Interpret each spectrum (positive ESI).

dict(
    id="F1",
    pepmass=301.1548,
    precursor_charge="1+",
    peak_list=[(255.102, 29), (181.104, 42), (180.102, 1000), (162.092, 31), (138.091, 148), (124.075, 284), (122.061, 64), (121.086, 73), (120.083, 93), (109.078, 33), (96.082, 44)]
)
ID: Ion formula C17H21N2O3+; adduct and structure open. Estimated probability 0.98. Retention 213 s.
Assigned peaks: 180.102: C10H14NO2+ (C7H7NO lost) | 138.091: C8H12NO+ (C9H9NO2 lost) | 124.075: C7H10NO+ (C10H11NO2 lost) | 122.061: C7H8NO+ (C10H13NO2 lost) | 121.086: C5H13O3+ (C12H8N2 lost)

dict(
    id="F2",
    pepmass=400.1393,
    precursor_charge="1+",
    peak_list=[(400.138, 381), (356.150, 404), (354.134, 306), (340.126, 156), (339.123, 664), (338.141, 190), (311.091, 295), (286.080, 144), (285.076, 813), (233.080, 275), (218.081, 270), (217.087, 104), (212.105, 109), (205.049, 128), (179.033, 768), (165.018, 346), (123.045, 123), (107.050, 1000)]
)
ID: C21H22NO7+; most likely C21H21NO7 as [M+H]+. No structure assigned. Estimated probability 0.94. Retention 215 s.
Assigned peaks: 400.138: precursor | 356.150: C20H22NO5+ (CO2 lost) | 354.134: C20H20NO5+ (CH2O2 lost) | 339.123: C20H19O5+ (CH3NO2 lost) | 311.091: C18H15O5+ (C3H7NO2 lost) | 285.076: C16H13O5+ (C5H9NO2 lost) | 218.081: C12H12NO3+ (C9H10O4 lost) | 217.087: C13H13O3+ (C8H9NO4 lost) | 212.105: C11H16O4+• | 205.049: C11H9O4+ (C10H13NO3 lost) | 179.033: C9H7O4+ | 165.018: C8H5O4+ | 123.045: C7H7O2+ | 107.050: C7H7O+

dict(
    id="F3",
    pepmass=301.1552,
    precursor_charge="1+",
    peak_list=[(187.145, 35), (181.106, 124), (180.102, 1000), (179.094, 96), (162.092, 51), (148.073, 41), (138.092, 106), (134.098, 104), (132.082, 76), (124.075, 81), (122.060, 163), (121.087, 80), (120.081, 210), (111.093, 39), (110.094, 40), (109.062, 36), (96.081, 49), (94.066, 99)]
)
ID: Ion formula C17H21N2O3+; adduct and structure open. Estimated probability 0.98. Retention 234 s.
Assigned peaks: 180.102: C10H14NO2+ (C7H7NO lost) | 162.092: C10H12NO+ (C7H9NO2 lost) | 138.092: C8H12NO+ (C9H9NO2 lost) | 132.082: C9H10N+ (C8H11NO3 lost) | 122.060: C7H8NO+ (C10H13NO2 lost) | 120.081: C8H10N+ (C9H11NO3 lost) | 96.081: C6H10N+ | 94.066: C6H8N+

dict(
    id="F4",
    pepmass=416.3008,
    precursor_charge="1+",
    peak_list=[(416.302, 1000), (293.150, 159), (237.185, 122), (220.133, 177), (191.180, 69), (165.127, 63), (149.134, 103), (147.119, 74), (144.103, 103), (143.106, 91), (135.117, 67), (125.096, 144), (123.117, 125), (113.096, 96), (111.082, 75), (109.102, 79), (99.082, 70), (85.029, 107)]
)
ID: acylcarnitine; CAR 15:1;O2; C22H41NO6; [M+H]+. Retention 234 s.
Assigned peaks: 416.302: precursor | 237.185: C15H25O2+ (C7H17NO4 lost) | 220.133: C13H18NO2+ (C9H24O4 lost) | 191.180: C14H23+ | 165.127: C11H17O+ | 144.103: C7H14NO2+ | 135.117: C10H15+ | 125.096: C8H13O+ | 123.117: C9H15+ | 113.096: C7H13O+ | 109.102: C8H13+ | 85.029: C4H5O2+

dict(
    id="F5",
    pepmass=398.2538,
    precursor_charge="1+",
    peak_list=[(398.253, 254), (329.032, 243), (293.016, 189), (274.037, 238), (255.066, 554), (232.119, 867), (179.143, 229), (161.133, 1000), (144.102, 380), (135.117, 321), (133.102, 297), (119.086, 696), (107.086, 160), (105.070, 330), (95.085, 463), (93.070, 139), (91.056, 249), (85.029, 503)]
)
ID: Lipid: CAR 14:3;O2 (C21H35NO6, [M+H]+). Retention 237 s.
Assigned peaks: 398.253: precursor | 232.119: C10H18NO5+ (C11H18O lost) | 179.143: C12H19O+ | 161.133: C12H17+ | 144.102: C7H14NO2+ | 135.117: C10H15+ | 133.102: C10H13+ | 119.086: C9H11+ | 107.086: C8H11+ | 105.070: C8H9+ | 95.085: C7H11+ | 93.070: C7H9+ | 85.029: C4H5O2+

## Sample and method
Organism or sample type: Acinonyx jubatus
MS platform: maXis
Study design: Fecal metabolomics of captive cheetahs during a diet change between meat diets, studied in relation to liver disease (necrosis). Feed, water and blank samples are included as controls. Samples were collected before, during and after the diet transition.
Material: feces
Treatment: original diet (Special Beef)
Health: unhealthy
Method: C18 positive ESI maXis
Project: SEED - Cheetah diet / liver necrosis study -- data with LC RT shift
